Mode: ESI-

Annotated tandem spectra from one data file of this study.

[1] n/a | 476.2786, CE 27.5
strong (>30%): 279.233 [C18H31O2- loss of C5H12NO5P] 78.959 [O3P-]
medium (5-30%): 476.279 [C23H43NO7P- (precursor)] 196.038 [C5H11NO5P-] 280.237 140.012 [C2H7NO4P-]
weak (<5%): 152.996
Assignment: LPE 18:2, C23H44NO7P, [M-H]-; lysophosphatidylethanolamine by its class-specific fragments. The chain is known only by its carbons and double bonds.

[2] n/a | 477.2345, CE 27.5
strong (>30%): 57.035 [C3H5O-] 99.045 [C5H7O2-] 59.014 [C2H3O2-] 101.024 [C4H5O3-] 125.025 [C6H5O3-] 73.030 [C3H5O2-]
medium (5-30%): 71.014 [C3H3O2-] 123.045 113.025 [C5H5O3-] 89.024 [C3H5O3-] 161.046 [C6H9O5-] 83.014 [C4H3O2-] 119.035 143.035 [C6H7O4-] 85.030 [C4H5O2-]
weak (<5%): 131.035 [C5H7O4-] 153.056 113.061 179.056 81.035 [C5H5O-] 141.056 79.055 149.045
Assignment: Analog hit: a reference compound | CC1(C)C2CC=C(COC3OC(COC4OCC(O)(CO)C4O)C(O)C(O)C3O)C1C2 | [M+HCOO]- | delta -13.9793 | +H2 -O. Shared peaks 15, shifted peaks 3. That gives C21H36O9 ([M+HCOO]-). The link is tentative.

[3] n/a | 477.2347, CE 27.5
strong (>30%): 57.035 [C3H5O-] 99.045 [C5H7O2-] 59.014 [C2H3O2-] 101.025 [C4H5O3-] 125.025 [C6H5O3-] 71.014 [C3H3O2-]
medium (5-30%): 73.030 [C3H5O2-] 123.045 113.025 [C5H5O3-] 89.024 [C3H5O3-] 161.046 [C6H9O5-] 83.014 [C4H3O2-] 119.035 85.030 [C4H5O2-] 143.035 [C6H7O4-]
weak (<5%): 81.035 [C5H5O-] 153.056 113.061 149.046 179.056 131.035 [C5H7O4-]
Assignment: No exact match. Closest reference: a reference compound, CC1(C)C2CC=C(COC3OC(COC4OCC(O)(CO)C4O)C(O)C(O)C3O)C1C2 ([M+HCOO]- 491.2134), shifted by -13.9793 (+H2 -O). (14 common, 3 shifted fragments) Likely C21H36O9, observed as [M+HCOO]-. The link is tentative.

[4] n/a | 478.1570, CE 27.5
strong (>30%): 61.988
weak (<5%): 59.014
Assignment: Precursor ion composition C19H28NO13-; no structure assigned.

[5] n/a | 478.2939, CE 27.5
strong (>30%): 281.249 [C18H33O2- loss of C5H12NO5P]
medium (5-30%): 478.294 [C23H45NO7P- (precursor)] 78.959 [O3P-] 196.038 [C5H11NO5P-] 282.252
weak (<5%): 140.012 [C2H7NO4P-]
Assignment: Fragments are those of a lysophosphatidylethanolamine. Mass fits LPE 18:1, C23H46NO7P, as [M-H]-.

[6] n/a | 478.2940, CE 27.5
strong (>30%): 281.249 [C18H33O2- loss of C5H12NO5P]
medium (5-30%): 78.959 [O3P-] 282.252 478.294 [C23H45NO7P- (precursor)]
weak (<5%): 214.049 [C5H13NO6P-]
Assignment: [M-H]- of LPE 18:1, C23H46NO7P (rule-based lipid annotation). The chain is known only by its carbons and double bonds.

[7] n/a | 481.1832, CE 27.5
strong (>30%): 319.130 [C16H19N2O5- loss of C6H10O5] 257.130 [C15H17N2O2-] 227.119 [C14H15N2O-] 481.183 [C22H29N2O10- (precursor)] 301.120 [C16H17N2O4- loss of C6H12O6] 215.119 [C13H15N2O-] 59.014 [C2H3O2-]
medium (5-30%): 229.134 [C14H17N2O-] 71.014 [C3H3O2-] 99.045 [C5H7O2-] 259.109 [C14H15N2O3-] 57.035 [C3H5O-] 361.140 [C15H23NO9-•] 226.111 [C14H14N2O-•] 343.130 [C18H19N2O5- loss of C4H10O5] 101.025 [C4H5O3-] 315.135 [C17H19N2O4- loss of C5H10O6] 89.025 [C3H5O3-] 113.025 [C5H5O3-] 337.188 136.077 [C8H10NO-] 132.046 [C8H6NO-] 125.025 [C6H5O3-] 200.096 212.096 214.112 85.030 [C4H5O2-] 239.120 [C15H15N2O-] 124.077 [C7H10NO-] 275.142 [C15H19N2O3-] 320.133
weak (<5%): 302.124 284.117 258.133 228.123 219.102
Assignment: C22H29N2O10-; most likely C22H30N2O10 as [M-H]-. No structure assigned.

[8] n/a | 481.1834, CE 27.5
strong (>30%): 319.130 [C16H19N2O5- loss of C6H10O5] 257.130 [C15H17N2O2-]
medium (5-30%): 227.119 [C14H15N2O-] 361.141 [C18H21N2O6- loss of C4H8O4] 229.135 [C14H17N2O-] 301.120 [C16H17N2O4- loss of C6H12O6] 215.119 [C13H15N2O-] 343.130 [C18H19N2O5- loss of C4H10O5] 189.067 [C10H9N2O2-] 315.136 [C17H19N2O4- loss of C5H10O6] 132.046 [C8H6NO-] 59.014 [C2H3O2-] 214.111 320.132 136.077 [C8H10NO-] 226.111 275.141 [C15H19N2O3-] 258.133
weak (<5%): 212.096 71.014 [C3H3O2-] 124.077 [C7H10NO-] 259.109 287.068 255.114 218.118 242.106 284.116 481.183 [C22H29N2O10- (precursor)] 239.119
Assignment: C22H29N2O10-; most likely C22H30N2O10 as [M-H]-. No structure assigned.

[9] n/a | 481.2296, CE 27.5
strong (>30%): 89.024 [C3H5O3-] 71.014 [C3H3O2-] 59.014 [C2H3O2-] 149.046 [C5H9O5-] 101.024 [C4H5O3-] 481.229 [C21H37O12- (precursor)] 61.988 99.009 [C4H3O3-]
medium (5-30%): 73.030 [C3H5O2-] 131.035 [C5H7O4-] 113.025 [C5H5O3-] 349.187 [C16H29O8- loss of C5H8O4] 191.056 [C7H11O6-] 125.025 [C6H5O3-] 85.030 [C4H5O2-] 161.046 [C6H9O5-] 119.035 [C4H7O4-] 233.067 [C9H13O7-] 293.088 [C11H17O9- loss of C10H20O3] 251.078 [C9H15O8-] 115.040 [C5H7O3-] 179.056 [C6H11O6-]
weak (<5%): 97.030 [C5H5O2-] 143.035 [C6H7O4-] 83.014 [C4H3O2-] 221.067 [C8H13O7-] 72.993 [C2HO3-] 99.045 57.034 87.009 69.034
Assignment: The ion is C21H37O12-.

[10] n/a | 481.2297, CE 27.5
strong (>30%): 71.014 [C3H3O2-] 89.025 [C3H5O3-] 481.230 [C21H37O12- (precursor)] 59.014 [C2H3O2-] 101.024 [C4H5O3-] 349.187 [C16H29O8- loss of C5H8O4] 99.009 [C4H3O3-] 149.046 [C5H9O5-] 73.030 [C3H5O2-]
medium (5-30%): 85.030 [C4H5O2-] 113.025 [C5H5O3-] 87.009 [C3H3O3-] 125.025 [C6H5O3-] 161.046 [C6H9O5-] 233.066 [C9H13O7-] 141.092 [C8H13O2-] 131.035 [C5H7O4-] 191.056 [C7H11O6-] 293.089 [C11H17O9- loss of C10H20O3] 97.030 [C5H5O2-] 83.014 [C4H3O2-] 119.035 [C4H7O4-] 115.040 [C5H7O3-] 72.993 [C2HO3-] 175.025 [C6H7O6-] 143.035 [C6H7O4-]
weak (<5%): 259.156 [C13H23O5-] 95.014 [C5H3O2-] 69.035 [C4H5O-] 75.009 350.191 99.045 159.030 57.034 55.019
Assignment: The ion is C21H37O12-.

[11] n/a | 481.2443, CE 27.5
strong (>30%): 71.014 [C3H3O2-] 101.024 [C4H5O3-] 59.014 [C2H3O2-] 319.191 [C19H27O4- loss of C6H10O5] 89.025 [C3H5O3-] 161.046 [C6H9O5-] 481.244 [C25H37O9- (precursor)] 113.025 [C5H5O3-] 85.030 [C4H5O2-]
medium (5-30%): 119.035 [C4H7O4-] 73.030 [C3H5O2-] 301.181 [C19H25O3- loss of C6H12O6] 179.056 159.030 [C6H7O5-] 143.035 [C6H7O4-] 99.009 [C4H3O3-] 61.988 83.014 [C4H3O2-] 95.014 [C5H3O2-] 57.034 [C3H5O-] 87.009 [C3H3O3-] 55.019 [C3H3O-] 320.195
weak (<5%): 72.993 [C2HO3-] 286.158 58.006
Assignment: Level 3: related to the [M-H]- ion of periplogenin glucoside, CC12CCC(OC3OC(CO)C(O)C(O)C3O)CC1(O)CCC1C2CCC2(C)C(C3=CC(=O)OC3)CCC12O, with -C4H6O (-70.0419 Da). 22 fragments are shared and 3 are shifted. Likely C25H38O9, observed as [M-H]-. Treat the relationship as a lead only.

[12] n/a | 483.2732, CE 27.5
strong (>30%): 255.233 [C16H31O2-]
medium (5-30%): 483.273 [C22H44O9P- (precursor)] 152.996 [C3H6O5P-] 78.959 [O3P-] 256.237
weak (<5%): 227.033
Assignment: Lipid: LPG 16:0 (C22H45O9P, [M-H]-).

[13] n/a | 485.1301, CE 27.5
strong (>30%): 161.025 [C9H5O3-] 341.088 [C15H17O9- loss of C6H8O4]
medium (5-30%): 179.035 [C9H7O4-] 133.030 [C8H5O2-] 143.035 [C6H7O4-] 99.045 [C5H7O2-] 128.036 262.987 125.024 [C6H5O3-] 151.983 86.061 55.936
Assignment: The ion is C21H25O13-.

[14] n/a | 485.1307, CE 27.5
strong (>30%): 161.025 [C9H5O3-] 323.099 [C12H19O10- loss of C9H6O3] 161.045 [C6H9O5-] 133.030 [C8H5O2-] 59.014 [C2H3O2-]
medium (5-30%): 57.035 [C3H5O-] 99.045 [C5H7O2-] 101.025 [C4H5O3-] 71.014 [C3H3O2-] 263.077 [C10H15O8-] 89.025 [C3H5O3-] 135.045 [C8H7O2-] 179.035 [C9H7O4-] 179.056 [C6H11O6-] 125.025 [C6H5O3-] 73.030 [C3H5O2-] 113.025 [C5H5O3-] 341.089 [C15H17O9- loss of C6H8O4] 119.035 [C4H7O4-] 383.099 [C17H19O10- loss of C4H6O3] 123.045 [C7H7O2-] 130.088 74.025
weak (<5%): 233.067 [C9H13O7-] 189.067 85.030 [C4H5O2-] 423.130 [C20H23O10- loss of CH2O3] 162.028 143.035 83.014 128.035 203.035 214.156 203.057
Assignment: The ion is C21H25O13-.

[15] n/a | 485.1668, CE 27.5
strong (>30%): 179.071 [C10H11O3-] 164.048 [C9H8O3-•]
medium (5-30%): 57.035 [C3H5O-] 341.124 [C16H21O8- loss of C6H8O4] 180.074
weak (<5%): 61.988 383.135 99.045 59.014
Assignment: C22H29O12-; most likely C22H30O12 as [M-H]-. No structure assigned.

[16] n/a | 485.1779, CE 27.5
strong (>30%): 189.067 [C10H9N2O2-] 485.178 [C21H29N2O11- (precursor)] 161.072 [C9H9N2O-] 59.014 [C2H3O2-] 305.114 [C15H17N2O5- loss of C6H12O6]
medium (5-30%): 203.083 [C11H11N2O2-] 175.088 [C10H11N2O-] 101.025 [C4H5O3-] 71.014 [C3H3O2-] 89.025 [C3H5O3-] 160.064 [C9H8N2O-•] 229.098 [C13H13N2O2-] 119.035 [C4H7O4-] 83.014 [C4H3O2-] 85.030 [C4H5O2-] 113.025 [C5H5O3-] 201.104 [C12H13N2O-] 203.119 [C12H15N2O-] 187.088 [C11H11N2O-]
weak (<5%): 73.029 [C3H5O2-] 190.070 221.066 [C8H13O7-] 323.126 161.045 145.077 55.019 87.009
Assignment: C21H29N2O11-; most likely C21H30N2O11 as [M-H]-. No structure assigned.

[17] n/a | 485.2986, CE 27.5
strong (>30%): 485.298 [C23H41N4O7- (precursor)] 130.088 [C6H12NO2-] 145.062 [C5H9N2O3-]
medium (5-30%): 127.052 [C5H7N2O2-] 467.288 [C23H39N4O6- loss of H2O] 99.045 [C5H7O2-] 128.035 [C5H6NO3-] 101.072 [C4H9N2O-] 199.181 [C11H23N2O-] 355.271 [C18H35N4O3- loss of C5H6O4] 59.014 [C2H3O2-] 88.988 [C2HO4-] 57.035 [C3H5O-] 419.194 161.025 [C9H5O3-] 241.120 [C11H17N2O4-] 71.014 [C3H3O2-] 144.078 [C5H10N3O2-] 61.988 312.264 129.103 [C6H13N2O-]
weak (<5%): 109.041 [C5H5N2O-] 354.203 [C17H28N3O5- loss of C6H13NO2] 89.024 [C3H5O3-] 186.089 [C7H12N3O3-] 197.129 [C10H17N2O2-] 135.045 [C8H7O2-] 125.025 [C6H5O3-] 243.171 [C12H23N2O3-] 101.025 [C4H5O3-] 140.072 [C7H10NO2-] 337.261 125.036 [C5H5N2O2-] 82.030 [C4H4NO-] 126.068 [C5H8N3O-] 179.035 [C9H7O4-]
Assignment: The ion is C23H41N4O7-.

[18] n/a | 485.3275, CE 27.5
strong (>30%): 485.327 [C30H45O5- (precursor)]
medium (5-30%): 467.318 [C30H43O4- loss of H2O]
weak (<5%): 71.050 [C4H7O-] 468.322 425.304 437.308 [C29H41O3- loss of CH4O2] 423.328 [C29H43O2- loss of CH2O3] 393.316 [C28H41O- loss of C2H4O4] 421.313 [C29H41O2- loss of CH2O2 + H2O] 441.338 [C29H45O3- loss of CO2] 375.302 427.452 102.013 271.148
Assignment: The ion is C30H45O5-. Class: Prenol lipids.
